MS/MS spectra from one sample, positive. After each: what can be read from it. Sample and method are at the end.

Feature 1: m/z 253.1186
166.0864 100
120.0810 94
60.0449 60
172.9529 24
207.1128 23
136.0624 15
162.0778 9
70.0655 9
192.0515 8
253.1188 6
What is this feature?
Level 3: C12H16N2O4 | [M+H]+ | Ser-phe or isomer | NC(CO)C(=O)NC(Cc1ccccc1)C(=O)O. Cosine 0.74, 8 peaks. It comes off at 38 s.
Peaks: 60.0449 C2H6NO+ (loss of C10H11NO3) | 70.0655 C4H8N+ (loss of C8H9NO4) | 120.0810 C8H10N+ (loss of C4H7NO4) | 166.0864 C9H12NO2+ (loss of C3H5NO2) | 207.1128 C11H15N2O2+ (loss of CH2O2) | 253.1188 precursor

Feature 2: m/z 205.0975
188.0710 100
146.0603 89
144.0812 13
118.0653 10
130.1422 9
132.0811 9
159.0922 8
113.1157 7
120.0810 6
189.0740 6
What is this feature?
[M+H]+ of Tryptophan (C11H12N2O2); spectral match. NC(Cc1c[nH]c2ccccc12)C(=O)O Ambiguous: O=C(O)CNCc1c[nH]c2ccccc12 fits too. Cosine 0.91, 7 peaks. It comes off at 41 s.
Peaks: 118.0653 C8H8N+ (loss of C3H5NO2) | 132.0811 C9H10N+ (loss of C2H3NO2) | 144.0812 C10H10N+ (loss of CH3NO2) | 146.0603 C9H8NO+ (loss of C2H5NO) | 159.0922 C10H11N2+ (loss of CH2O2) | 188.0710 C11H10NO2+ (loss of NH3)

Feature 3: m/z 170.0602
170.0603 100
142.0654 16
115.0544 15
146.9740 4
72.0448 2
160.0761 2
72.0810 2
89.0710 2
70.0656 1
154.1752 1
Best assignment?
The ion is C11H8NO+. It comes off at 41 s.
Chance of each structure for C11H9NO2 [M+H-H2O]+: Indoleacrylic acid, O=C(O)C=Cc1c[nH]c2ccccc12 (49%) | 3-amino-2-naphthoic acid, Nc1cc2ccccc2cc1C(=O)O (9%) | not listed (42%)
Peaks: 115.0544 C9H7+ (loss of C2HNO) | 142.0654 C10H8N+ (loss of CO) | 170.0603 precursor

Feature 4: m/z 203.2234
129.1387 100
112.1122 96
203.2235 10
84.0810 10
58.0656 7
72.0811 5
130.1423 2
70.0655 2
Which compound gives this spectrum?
[M+H]+ of Spermine (C10H26N4); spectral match. C(N)CCNCCCCNCCCN. Class: Organonitrogen compounds. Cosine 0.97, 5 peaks. It comes off at 53 s.
Peaks: 58.0656 C3H8N+ (loss of C7H19N3) | 72.0811 C4H10N+ (loss of C6H17N3) | 84.0810 C5H10N+ (loss of C5H17N3) | 129.1387 C7H17N2+ (piece *CCCCNCCCN) | 203.2235 precursor

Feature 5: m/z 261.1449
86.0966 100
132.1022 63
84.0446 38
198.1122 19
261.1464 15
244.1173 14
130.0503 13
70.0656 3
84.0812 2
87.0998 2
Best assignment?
[M+H]+, C11H20N2O5, C(CC(N)C(=O)O)C(=O)NC(CC(C)C)C(=O)O, gamma-Glutamylleucine [level 2] A positional isomer or stereoisomer could give the same spectrum. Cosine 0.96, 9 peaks. It comes off at 60 s.
Peaks: 84.0446 C4H6NO+ (loss of C7H15NO4) | 86.0966 C5H12N+ (loss of C6H9NO5) | 130.0503 C5H8NO3+ (loss of C6H13NO2) | 132.1022 C6H14NO2+ (loss of C5H7NO3) | 198.1122 C10H16NO3+ (loss of CH5NO2) | 244.1173 C11H18NO5+ (loss of NH3) | 261.1464 precursor

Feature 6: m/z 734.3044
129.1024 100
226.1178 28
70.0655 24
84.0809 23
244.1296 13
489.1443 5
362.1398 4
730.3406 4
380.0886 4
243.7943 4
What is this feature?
Likely formula C29H47N7O13S ([M+H]+, ion C29H48N7O13S+). Class: Polypeptides. It comes off at 63 s.
Chance of each structure for C29H47N7O13S [M+H]+: CSCCC(NC(=O)C(CC(=O)O)NC(=O)C1CCCN1C(=O)C(CCC(=O)O)NC(=O)C(CCCCN)NC(=O)C(N)CC(=O)O)C(=O)O (in silico) (10%) | CSCCC(NC(=O)C(CC(=O)O)NC(=O)C1CCCN1C(=O)C(CCC(=O)O)NC(=O)C(CC(=O)O)NC(=O)C(N)CCCCN)C(=O)O (in silico) (4%) | not listed (86%)
Peaks: 70.0655 C4H8N+ | 84.0809 C5H10N+ | 129.1024 C6H13N2O+

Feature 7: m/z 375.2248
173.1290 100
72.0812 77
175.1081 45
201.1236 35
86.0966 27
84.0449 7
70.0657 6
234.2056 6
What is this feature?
Likely formula C16H30N4O6 ([M+H]+, ion C16H31N4O6+). It comes off at 65 s.
Chance of each structure for C16H30N4O6 [M+H]+: CCC(C)C(NC(=O)C(N)CO)C(=O)NC(C(=O)NCC(=O)O)C(C)C (in silico) (7%) | CC(C)CC(NC(=O)C(N)CO)C(=O)NC(C(=O)NCC(=O)O)C(C)C (in silico) (5%) | not listed (88%)
Peaks: 70.0657 C4H8N+ | 72.0812 C4H10N+ | 84.0449 C4H6NO+ | 86.0966 C5H12N+ | 173.1290 C8H17N2O2+ | 175.1081 C7H15N2O3+ | 201.1236 C9H17N2O3+ (loss of C7H14N2O3)

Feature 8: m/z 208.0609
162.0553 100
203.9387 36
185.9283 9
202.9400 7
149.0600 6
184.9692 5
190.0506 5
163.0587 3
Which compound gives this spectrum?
Likely formula C10H9NO4 ([M+H]+, ion C10H10NO4+). It comes off at 77 s.
Peaks: 149.0600 C9H9O2+ (loss of CHNO2) | 162.0553 C9H8NO2+ (loss of CH2O2) | 190.0506 C10H8NO3+ (loss of H2O)

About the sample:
Sample origin: Mus musculus
Mass spectrometer: Q Exactive
Material: ileum
Method: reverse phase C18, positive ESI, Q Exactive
Extract: methanol-water (1:1)
Data set: ABX 3D Mouse Plates 1-16
Tags: 3DMouse
